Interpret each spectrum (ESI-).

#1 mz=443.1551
strong (>30%): 59.0137 [C2H3O2-]
medium (5-30%): 71.0138 [C3H3O2-] 73.0294 [C3H5O2-] 85.0294 [C4H5O2-] 101.0243 [C4H5O3-] 113.0243 [C5H5O3-] 161.0453 [C6H9O5-] 269.1025 [C13H17O6-] 401.1448 [C18H25O10- loss of C2H2O]
weak (<5%): 83.0137 [C4H3O2-]
Which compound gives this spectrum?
Ion C20H27O11-, likely [M-H]- of C20H28O11; structure open.

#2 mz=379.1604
strong (>30%): 59.0137 [C2H3O2-] 71.0137 [C3H3O2-] 89.0242 [C3H5O3-] 101.0241 [C4H5O3-] 116.9282 149.0452 [C5H9O5-] 379.1608 [C16H27O10- (precursor)]
medium (5-30%): 73.0293 [C3H5O2-] 83.0136 [C4H3O2-] 85.0294 [C4H5O2-] 99.0087 [C4H3O3-] 99.9255 113.0242 [C5H5O3-] 115.9205 119.0345 [C4H7O4-] 125.0239 [C6H5O3-] 131.0348 [C5H7O4-] 135.0447 [C8H7O2-] 142.9435 161.0446 [C6H9O5-] 179.0557 [C6H11O6-] 191.0556 [C7H11O6-] 247.1178 [C11H19O6-]
weak (<5%): 58.0060 72.9929 [C2HO3-] 87.0084 [C3H3O3-] 143.0343 [C6H7O4-]
What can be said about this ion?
Ion formula C16H27O10-; adduct and structure open.

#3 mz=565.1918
strong (>30%): 59.0138 [C2H3O2-] 71.0138 [C3H3O2-] 89.0243 [C3H5O3-] 309.0767 [C18H13O5-] 324.0992 [C19H16O5-•] 339.1235 [C20H19O5-]
medium (5-30%): 78.9589 85.0293 [C4H5O2-] 101.0242 [C4H5O3-] 113.0240 [C5H5O3-] 116.9282 119.0349 [C4H7O4-] 143.0348 [C6H7O4-] 149.0449 [C5H9O5-] 151.0032 161.0445 [C6H9O5-] 179.0555 [C6H11O6-] 263.0721 271.0603 [C15H11O5-] 281.0819 [C17H13O4-] 291.0664 [C18H11O4-] 293.0798 296.1071 323.0281 323.0898
weak (<5%): 131.0351 [C5H7O4-] 134.0372 191.0183 193.0495 [C10H9O4-] 308.1033
Best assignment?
Ion C27H33O13-, likely [M+HCOO]- of C26H32O11; structure open.
Possible structures for C26H32O11 [M+HCOO]- (probability): 5% COc1cc(C2Oc3c(OC)cc(C=CCOC4OC(CO)C(O)C(O)C4O)cc3C2CO)ccc1O | 5% COc1cc(C2Oc3c(OC)cc(C=CCO)cc3C2COC2OC(CO)C(O)C(O)C2O)ccc1O | 90% something else

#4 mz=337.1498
strong (>30%): 59.0138 [C2H3O2-] 71.0137 [C3H3O2-] 89.0243 [C3H5O3-] 101.0242 [C4H5O3-] 337.1499 [C14H25O9- (precursor)]
medium (5-30%): 85.0294 [C4H5O2-] 113.0242 [C5H5O3-] 119.0347 [C4H7O4-] 191.0559 [C7H11O6-]
weak (<5%): 58.0059 95.0138 [C5H3O2-]
Identity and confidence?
Ion formula C14H25O9-; adduct and structure open.

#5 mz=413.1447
strong (>30%): 123.0450 [C7H7O2-] 207.1024 [C12H15O3-] 413.1452 [C19H25O10- (precursor)]
medium (5-30%): 81.0345 [C5H5O-] 233.0816 [C13H13O4-]
weak (<5%): 163.1126 [C11H15O-]
Annotation?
Ion C19H25O10-, likely [M-H]- of C19H26O10; structure open.

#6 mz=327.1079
strong (>30%): 59.0138 [C2H3O2-] 75.0086 [C2H3O3-] 121.0290 [C7H5O2-] 147.0452 [C9H7O2-] 165.0187 [C8H5O4-] 165.0398 [C5H9O6-] 297.0761 312.0998
medium (5-30%): 55.8949 56.9317 69.0348 [C4H5O-] 71.0138 [C3H3O2-] 81.0877 89.0242 [C3H5O3-] 93.0346 [C6H5O-] 96.9596 101.0243 [C4H5O3-] 107.0214 113.0245 [C5H5O3-] 118.9422 119.0349 [C4H7O4-] 119.0498 [C8H7O-] 133.0298 [C8H5O2-] 135.0450 [C8H7O2-] 163.0389 [C9H7O3-] 175.0395 [C10H7O3-] 179.0343 [C9H7O4-] 209.0624 211.0975 [C11H15O4-] 239.1073 267.0292 267.0634 269.0812 284.0333 299.0552 309.1115
Annotation?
Ion C15H19O8-, likely [M-H]- of C15H20O8; structure open.

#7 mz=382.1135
strong (>30%): 69.0345 [C4H5O-] 135.0449 [C8H7O2-] 185.0090 [C7H5O6-] 263.0918 [C14H15O5-]
medium (5-30%): 55.0188 [C3H3O-] 59.0137 [C2H3O2-] 71.0137 [C3H3O2-] 79.0187 [C5H3O-] 85.0292 [C4H5O2-] 97.0293 [C5H5O2-] 99.0086 [C4H3O3-] 115.9203 141.0190 [C6H5O4-] 219.1023 [C13H15O3-] 221.0819 [C12H13O4-] 230.0656 338.1322
weak (<5%): 116.9287 123.0088 191.0549 [C7H11O6-] 220.0734
Which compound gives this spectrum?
Tentative composition C17H20NO9-.

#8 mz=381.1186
strong (>30%): 75.0086 [C2H3O3-] 135.0297 [C4H7O5-]
medium (5-30%): 59.0138 [C2H3O2-] 89.0242 [C3H5O3-] 99.0085 [C4H3O3-] 116.9283 123.0450 [C7H7O2-] 163.1128 [C11H15O-] 165.0917 [C10H13O2-] 207.1022 [C12H15O3-] 217.0862 [C13H13O3-] 219.1023 [C13H15O3-] 233.0816 [C13H13O4-] 245.0818 [C14H13O4-] 247.0969 [C14H15O4-] 263.0917 [C14H15O5-] 275.0920 [C15H15O5-] 291.0878 [C15H15O6- loss of C3H6O3] 335.1131 [C17H19O7- loss of CH2O2] 337.1288 [C17H21O7- loss of CO2] 381.1187 [C18H21O9- (precursor)]
weak (<5%): 72.9929 [C2HO3-] 96.9930 [C4HO3-] 123.0814 [C8H11O-] 162.0319 163.0395 [C9H7O3-] 235.0979 [C13H15O4-] 249.1127 [C14H17O4-] 259.0969 [C15H15O4-] 303.0873 [C16H15O6- loss of C2H6O3] 363.1077 [C18H19O8- loss of H2O]
Identity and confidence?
Tentative composition C18H21O9-.

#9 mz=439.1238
strong (>30%): 219.1021 [C13H15O3-] 247.0971 [C14H15O4-] 305.1027 [C16H17O6-] 395.1350 [C19H23O9- loss of CO2] 439.1234 [C20H23O11- (precursor)]
medium (5-30%): 59.0138 [C2H3O2-] 69.0343 [C4H5O-] 71.0138 [C3H3O2-] 85.0296 [C4H5O2-] 97.0291 [C5H5O2-] 99.0085 [C4H3O3-] 99.9255 115.9204 117.9186 119.0501 [C8H7O-] 123.0444 [C7H7O2-] 135.0450 [C8H7O2-] 145.0290 [C9H5O2-] 161.0245 [C9H5O3-] 162.0318 163.0401 [C9H7O3-] 207.1029 [C12H15O3-] 220.0377 [C11H8O5-•] 221.0458 [C11H9O5-] 259.0976 [C15H15O4-] 261.1115 273.1127 [C16H17O4-] 287.0931 291.1232 [C16H19O5-] 307.1750 310.0691 [C14H14O8-•] 342.0584 [C14H14O10-•] 351.1450 [C18H23O7- loss of C2O4] 359.0097
weak (<5%): 175.0244 [C6H7O6-] 396.1365
What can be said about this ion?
Ion C20H23O11-, likely [M-H]- of C20H24O11; structure open.

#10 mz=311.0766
strong (>30%): 75.0087 [C2H3O3-] 119.0500 [C8H7O-] 163.0398 [C9H7O3-] 165.0401 [C5H9O6-]
medium (5-30%): 129.0191 [C5H5O4-] 147.0296 [C5H7O5-]
weak (<5%): 59.0137 [C2H3O2-] 85.0294 [C4H5O2-]
Which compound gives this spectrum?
Ion C14H15O8-, likely [M-H]- of C14H16O8; structure open.

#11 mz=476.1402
strong (>30%): 61.9883 207.1023 [C12H15O3-]
medium (5-30%): 59.0138 [C2H3O2-] 123.0451 [C7H7O2-] 369.1550 [C18H25O8-]
weak (<5%): 163.1127 [C11H15O-] 231.1018 [C14H15O3-]
Which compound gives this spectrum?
Formula only (level 4): ion C19H26NO13-; adduct uncertain.

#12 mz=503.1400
strong (>30%): 88.9879 [C2HO4-]
medium (5-30%): 60.9930 [CHO3-]
What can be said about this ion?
Tentative composition C21H27O14-. Another ion of the same compound would help confirm this.
